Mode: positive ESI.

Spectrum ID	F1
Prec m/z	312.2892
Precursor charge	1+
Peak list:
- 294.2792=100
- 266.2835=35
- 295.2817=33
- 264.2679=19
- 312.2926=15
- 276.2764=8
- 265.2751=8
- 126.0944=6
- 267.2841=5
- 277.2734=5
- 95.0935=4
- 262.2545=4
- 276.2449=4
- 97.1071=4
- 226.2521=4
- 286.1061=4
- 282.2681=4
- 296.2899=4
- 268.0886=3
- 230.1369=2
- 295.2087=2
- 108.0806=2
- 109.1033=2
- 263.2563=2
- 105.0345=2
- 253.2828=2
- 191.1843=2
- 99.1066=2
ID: Ion formula C19H38NO2+; adduct and structure open. Observed at 5.2 min.
Peaks: 262.2545 C18H32N+ (loss of CH6O2); 264.2679 C18H34N+ (loss of CH4O2); 266.2835 C18H36N+ (loss of CH2O2); 294.2792 C19H36NO+ (loss of H2O); 312.2926 precursor

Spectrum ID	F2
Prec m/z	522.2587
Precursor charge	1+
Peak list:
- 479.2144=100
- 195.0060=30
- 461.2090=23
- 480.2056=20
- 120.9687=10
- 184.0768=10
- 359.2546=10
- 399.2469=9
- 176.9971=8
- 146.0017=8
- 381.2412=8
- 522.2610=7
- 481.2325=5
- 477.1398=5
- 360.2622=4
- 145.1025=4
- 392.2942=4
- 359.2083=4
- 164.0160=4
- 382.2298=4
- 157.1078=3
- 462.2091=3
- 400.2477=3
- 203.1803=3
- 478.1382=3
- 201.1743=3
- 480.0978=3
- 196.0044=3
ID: Ion formula C25H42NNaO7P+; adduct and structure open. Class: Glycerophospholipids. Observed at 5.5 min.
Peaks: 120.9687 C2H2O4P+; 184.0768 C12H10NO+; 359.2546 C21H36NaO3+; 461.2090 C23H35NaO6P+ (loss of C2H7NO); 479.2144 C23H37NaO7P+ (loss of C2H5N); 522.2610 precursor

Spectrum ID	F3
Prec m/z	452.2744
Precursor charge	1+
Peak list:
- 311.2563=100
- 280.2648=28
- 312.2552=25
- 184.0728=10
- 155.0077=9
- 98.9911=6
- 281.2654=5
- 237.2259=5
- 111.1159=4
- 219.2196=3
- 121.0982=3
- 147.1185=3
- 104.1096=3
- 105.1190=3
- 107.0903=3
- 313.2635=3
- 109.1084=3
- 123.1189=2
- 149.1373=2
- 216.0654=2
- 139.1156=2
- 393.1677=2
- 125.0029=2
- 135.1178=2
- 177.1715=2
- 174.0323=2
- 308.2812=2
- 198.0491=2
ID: Ion formula C21H43NO7P+; adduct and structure open. Class: Glycerophospholipids. Observed at 5.5 min.
Peaks: 184.0728 C5H15NO4P+; 280.2648 C18H34NO+; 311.2563 C19H35O3+; 312.2552 C18H34NO3+

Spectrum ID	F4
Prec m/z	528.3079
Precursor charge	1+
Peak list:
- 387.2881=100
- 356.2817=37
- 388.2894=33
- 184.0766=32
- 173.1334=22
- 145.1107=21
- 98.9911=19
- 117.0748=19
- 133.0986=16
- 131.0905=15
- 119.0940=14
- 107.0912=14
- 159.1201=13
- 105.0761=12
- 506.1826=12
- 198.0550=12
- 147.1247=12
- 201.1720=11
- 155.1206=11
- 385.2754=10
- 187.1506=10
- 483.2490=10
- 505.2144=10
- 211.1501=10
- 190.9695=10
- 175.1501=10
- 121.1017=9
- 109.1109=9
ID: Ion formula C27H47NO7P+; adduct and structure open. Class: Glycerophospholipids. Observed at 5.9 min.
Peaks: 121.1017 C9H13+; 173.1334 C13H17+; 184.0766 C12H10NO+; 198.0550 C12H8NO2+; 356.2817 C20H38NO4+; 385.2754 C25H37O3+; 387.2881 C25H39O3+; 483.2490 C25H40O7P+ (loss of C2H7N)

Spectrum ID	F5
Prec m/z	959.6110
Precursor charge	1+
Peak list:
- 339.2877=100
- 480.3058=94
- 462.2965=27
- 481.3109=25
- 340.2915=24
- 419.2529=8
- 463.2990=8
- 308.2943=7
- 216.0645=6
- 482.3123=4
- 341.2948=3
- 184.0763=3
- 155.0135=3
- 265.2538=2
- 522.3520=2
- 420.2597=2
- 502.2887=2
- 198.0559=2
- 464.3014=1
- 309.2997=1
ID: Ion formula C46H93N2O14P2+; adduct and structure open. Class: Glycerophospholipids. Observed at 6.0 min.
Peaks: 308.2943 C20H38NO+; 339.2877 C21H39O3+; 462.2965 C23H45NO6P+

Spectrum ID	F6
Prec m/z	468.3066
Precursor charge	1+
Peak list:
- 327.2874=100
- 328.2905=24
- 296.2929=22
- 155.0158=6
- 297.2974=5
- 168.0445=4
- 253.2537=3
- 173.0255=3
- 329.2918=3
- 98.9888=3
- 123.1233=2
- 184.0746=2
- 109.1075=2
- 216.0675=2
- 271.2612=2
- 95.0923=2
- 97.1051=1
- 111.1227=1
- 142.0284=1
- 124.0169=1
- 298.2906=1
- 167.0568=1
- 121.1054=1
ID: Lipid: LPE 17:0 (C22H46NO7P, [M+H]+). Observed at 6.1 min.
Peaks: 296.2929 C19H38NO+; 327.2874 C20H39O3+

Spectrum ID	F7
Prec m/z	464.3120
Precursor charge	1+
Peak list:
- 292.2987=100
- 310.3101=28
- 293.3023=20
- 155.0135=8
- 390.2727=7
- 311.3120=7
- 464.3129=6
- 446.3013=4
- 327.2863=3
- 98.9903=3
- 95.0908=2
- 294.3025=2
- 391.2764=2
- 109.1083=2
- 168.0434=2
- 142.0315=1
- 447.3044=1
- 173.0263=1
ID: Ion formula C23H47NO6P+; adduct and structure open. Class: Glycerophospholipids. Observed at 6.1 min.
Peaks: 292.2987 C20H38N+; 310.3101 C20H40NO+; 464.3129 precursor

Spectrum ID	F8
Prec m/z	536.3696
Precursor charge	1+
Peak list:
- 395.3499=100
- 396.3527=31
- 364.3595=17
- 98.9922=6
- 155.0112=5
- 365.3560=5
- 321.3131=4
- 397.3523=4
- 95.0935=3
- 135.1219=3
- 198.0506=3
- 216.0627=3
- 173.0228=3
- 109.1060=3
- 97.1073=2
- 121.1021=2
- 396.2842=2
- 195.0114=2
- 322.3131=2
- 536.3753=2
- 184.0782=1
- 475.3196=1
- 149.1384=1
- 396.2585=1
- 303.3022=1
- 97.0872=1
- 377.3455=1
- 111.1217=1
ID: Fragments are those of a lysophosphatidylethanolamine. Mass fits LPE 22:1, C27H54NO7P, as [M+H]+. Observed at 7.0 min.
Peaks: 155.0112 C3H8O5P+; 321.3131 C22H41O+; 364.3595 C24H46NO+; 395.3499 C25H47O3+; 536.3753 precursor

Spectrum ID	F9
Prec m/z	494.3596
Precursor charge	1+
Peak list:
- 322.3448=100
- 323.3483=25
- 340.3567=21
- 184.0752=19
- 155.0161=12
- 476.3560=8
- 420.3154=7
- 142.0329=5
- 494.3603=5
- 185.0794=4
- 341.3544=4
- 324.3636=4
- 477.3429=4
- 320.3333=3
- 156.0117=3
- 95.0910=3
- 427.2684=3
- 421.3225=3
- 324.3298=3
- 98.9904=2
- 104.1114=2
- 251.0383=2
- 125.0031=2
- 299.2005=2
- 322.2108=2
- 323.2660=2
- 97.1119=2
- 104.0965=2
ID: Lipid LPE O-20:1 (C25H52NO6P, [M+H]+); chains and positions are not fixed. Observed at 7.0 min.
Peaks: 322.3448 C22H44N+; 340.3567 C22H46NO+; 494.3603 precursor

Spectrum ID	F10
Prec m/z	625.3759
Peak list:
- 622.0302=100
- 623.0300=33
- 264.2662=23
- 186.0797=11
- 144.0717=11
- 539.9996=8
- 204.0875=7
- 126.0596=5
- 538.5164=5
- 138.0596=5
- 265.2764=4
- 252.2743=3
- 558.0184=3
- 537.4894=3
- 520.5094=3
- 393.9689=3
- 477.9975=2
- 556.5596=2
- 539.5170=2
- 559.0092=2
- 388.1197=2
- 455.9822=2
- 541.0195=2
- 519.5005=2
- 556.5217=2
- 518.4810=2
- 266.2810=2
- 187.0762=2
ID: Unknown. Observed at 7.9 min.

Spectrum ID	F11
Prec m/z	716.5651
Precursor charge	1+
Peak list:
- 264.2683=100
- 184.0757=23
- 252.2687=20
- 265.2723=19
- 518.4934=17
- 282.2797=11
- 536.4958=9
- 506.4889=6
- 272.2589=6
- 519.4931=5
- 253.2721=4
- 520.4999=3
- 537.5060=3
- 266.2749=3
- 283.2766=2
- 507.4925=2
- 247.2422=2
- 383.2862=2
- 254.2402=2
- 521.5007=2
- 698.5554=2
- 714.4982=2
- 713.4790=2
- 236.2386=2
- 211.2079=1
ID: Ion C40H78NO9+, likely [M+H]+ of C40H77NO9; structure open. Observed at 8.5 min.
Peaks: 184.0757 C12H10NO+; 252.2687 C17H34N+; 264.2683 C18H34N+; 272.2589 C16H34NO2+; 282.2797 C18H36NO+; 518.4934 C34H64NO2+; 519.4931 C38H63+

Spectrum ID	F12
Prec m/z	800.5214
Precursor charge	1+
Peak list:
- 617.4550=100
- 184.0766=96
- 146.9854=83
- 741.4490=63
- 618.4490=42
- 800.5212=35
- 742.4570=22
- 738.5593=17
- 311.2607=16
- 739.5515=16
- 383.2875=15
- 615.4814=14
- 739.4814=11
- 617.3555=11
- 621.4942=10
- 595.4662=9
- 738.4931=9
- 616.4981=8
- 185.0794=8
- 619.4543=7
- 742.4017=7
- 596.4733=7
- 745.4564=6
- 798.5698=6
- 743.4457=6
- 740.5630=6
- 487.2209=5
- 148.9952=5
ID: Ion formula C44H76NNaO8P+; adduct and structure open. Class: Glycerophospholipids. Observed at 8.5 min.
Peaks: 184.0766 C12H10NO+; 311.2607 C22H33N+•; 487.2209 C25H37NaO6P+; 617.3555 C33H55NaO7P+; 741.4490 C41H67NaO8P+ (loss of C3H9N); 742.4570 C41H68NaO8P+•; 800.5212 precursor

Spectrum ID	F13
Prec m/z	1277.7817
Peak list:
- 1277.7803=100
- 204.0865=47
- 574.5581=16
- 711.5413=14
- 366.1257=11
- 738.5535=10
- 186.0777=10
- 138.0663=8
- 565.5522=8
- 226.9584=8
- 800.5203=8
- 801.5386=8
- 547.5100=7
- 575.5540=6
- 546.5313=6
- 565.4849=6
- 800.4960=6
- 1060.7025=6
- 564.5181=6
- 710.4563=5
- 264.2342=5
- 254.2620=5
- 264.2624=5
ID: Unassigned. Observed at 8.6 min.

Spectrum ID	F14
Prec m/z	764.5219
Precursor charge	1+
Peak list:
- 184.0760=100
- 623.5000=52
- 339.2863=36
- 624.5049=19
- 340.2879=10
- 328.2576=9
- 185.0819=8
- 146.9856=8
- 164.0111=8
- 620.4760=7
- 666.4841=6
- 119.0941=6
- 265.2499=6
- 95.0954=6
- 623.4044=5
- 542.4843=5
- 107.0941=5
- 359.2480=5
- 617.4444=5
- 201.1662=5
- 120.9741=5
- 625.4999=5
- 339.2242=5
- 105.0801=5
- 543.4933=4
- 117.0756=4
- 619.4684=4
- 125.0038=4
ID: Ion formula C43H75NO8P+; adduct and structure open. Class: Glycerophospholipids. Observed at 8.8 min.
Peaks: 164.0111 C4H7NO4P+; 184.0760 C12H10NO+; 623.4044 C35H60O7P+; 666.4841 C38H69NO6P+ (loss of C5H6O2)

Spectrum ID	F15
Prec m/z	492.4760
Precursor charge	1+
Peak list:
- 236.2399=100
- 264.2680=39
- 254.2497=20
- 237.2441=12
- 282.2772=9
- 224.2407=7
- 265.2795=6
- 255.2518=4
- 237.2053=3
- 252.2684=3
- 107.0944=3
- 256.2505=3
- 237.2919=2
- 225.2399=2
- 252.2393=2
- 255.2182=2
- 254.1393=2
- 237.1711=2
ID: Head-group and chain ions give ceramide: Cer 18:1;O2/14:0, C32H63NO3, [M+H-H2O]+. Double-bond positions are not determined. Observed at 8.9 min.
Peaks: 254.2497 C16H32NO+; 264.2680 C18H34N+

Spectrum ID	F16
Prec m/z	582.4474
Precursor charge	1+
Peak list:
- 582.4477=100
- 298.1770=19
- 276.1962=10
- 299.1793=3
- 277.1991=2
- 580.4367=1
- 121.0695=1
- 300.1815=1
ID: Ion C35H61NNaO4+, likely [M+Na]+ of C35H61NO4; structure open. Observed at 9.0 min.
Peaks: 276.1962 C17H26NO2+; 298.1770 C17H25NNaO2+; 582.4477 precursor

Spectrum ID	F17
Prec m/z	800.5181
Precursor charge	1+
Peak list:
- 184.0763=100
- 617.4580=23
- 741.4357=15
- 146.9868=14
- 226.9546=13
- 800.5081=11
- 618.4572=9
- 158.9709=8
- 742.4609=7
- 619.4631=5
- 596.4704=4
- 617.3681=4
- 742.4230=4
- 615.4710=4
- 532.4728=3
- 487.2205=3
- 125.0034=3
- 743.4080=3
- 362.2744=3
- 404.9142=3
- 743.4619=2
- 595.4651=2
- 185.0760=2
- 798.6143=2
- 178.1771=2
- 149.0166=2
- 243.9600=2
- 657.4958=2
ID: Ion formula C44H76NNaO8P+; adduct and structure open. Observed at 9.0 min.
Peaks: 184.0763 C12H10NO+; 596.4704 C38H62NO4+

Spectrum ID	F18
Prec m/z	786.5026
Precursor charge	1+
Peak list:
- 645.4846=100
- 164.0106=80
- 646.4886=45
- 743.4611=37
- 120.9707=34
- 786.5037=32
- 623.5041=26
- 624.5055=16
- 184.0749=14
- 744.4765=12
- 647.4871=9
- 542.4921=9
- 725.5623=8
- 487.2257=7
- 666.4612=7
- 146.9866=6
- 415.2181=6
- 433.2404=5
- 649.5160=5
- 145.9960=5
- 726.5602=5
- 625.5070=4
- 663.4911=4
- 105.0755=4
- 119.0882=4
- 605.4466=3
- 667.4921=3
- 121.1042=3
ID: Ion formula C43H74NNaO8P+; adduct and structure open. Class: Glycerophospholipids. Observed at 9.1 min.
Peaks: 184.0749 C12H10NO+; 645.4846 C41H66NaO4+; 649.5160 C41H70NaO4+; 663.4911 C41H69NaO3P+; 743.4611 C41H69NaO8P+ (loss of C2H5N); 786.5037 precursor

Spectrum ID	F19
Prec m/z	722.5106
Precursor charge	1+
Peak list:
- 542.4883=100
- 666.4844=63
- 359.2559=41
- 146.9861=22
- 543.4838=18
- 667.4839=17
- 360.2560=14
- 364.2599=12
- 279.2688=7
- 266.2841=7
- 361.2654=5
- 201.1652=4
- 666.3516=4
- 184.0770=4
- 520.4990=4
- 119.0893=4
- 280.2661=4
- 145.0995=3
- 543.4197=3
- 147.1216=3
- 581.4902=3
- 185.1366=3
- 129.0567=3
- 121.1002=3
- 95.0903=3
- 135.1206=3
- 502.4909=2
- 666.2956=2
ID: Ion formula C41H73NO7P+; adduct and structure open. Class: Glycerophospholipids. Observed at 9.1 min.
Peaks: 184.0770 C12H10NO+; 201.1652 C15H21+; 266.2841 C18H36N+; 279.2688 C19H35O+; 359.2559 C23H35O3+; 360.2560 C22H34NO3+; 364.2599 C18H39NO4P+; 666.4844 C38H69NO6P+ (loss of C3H4O)

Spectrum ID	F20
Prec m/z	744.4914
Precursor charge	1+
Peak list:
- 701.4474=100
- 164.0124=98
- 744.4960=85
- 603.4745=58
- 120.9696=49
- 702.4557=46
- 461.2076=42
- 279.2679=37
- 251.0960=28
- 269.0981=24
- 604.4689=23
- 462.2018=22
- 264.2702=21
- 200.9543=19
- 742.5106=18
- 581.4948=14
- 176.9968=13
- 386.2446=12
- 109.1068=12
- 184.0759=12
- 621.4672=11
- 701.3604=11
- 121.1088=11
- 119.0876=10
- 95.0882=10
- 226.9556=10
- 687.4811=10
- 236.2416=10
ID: Ion formula C41H72NNaO7P+; adduct and structure open. Class: Glycerophospholipids. Observed at 9.1 min.
Peaks: 120.9696 C2H2O4P+; 184.0759 C12H10NO+; 264.2702 C18H34N+; 461.2076 C23H35NaO6P+; 462.2018 C22H34NNaO6P+; 603.4745 C39H64NaO3+; 701.4474 C39H67NaO7P+ (loss of C2H5N); 702.4557 C39H68NaO7P+•; 744.4960 precursor

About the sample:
Source given for the study: animalia
MS platform: maXis
Preparation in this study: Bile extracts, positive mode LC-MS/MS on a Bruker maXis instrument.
Material: bile
Method: positive mode LC-MS/MS, maXis
Data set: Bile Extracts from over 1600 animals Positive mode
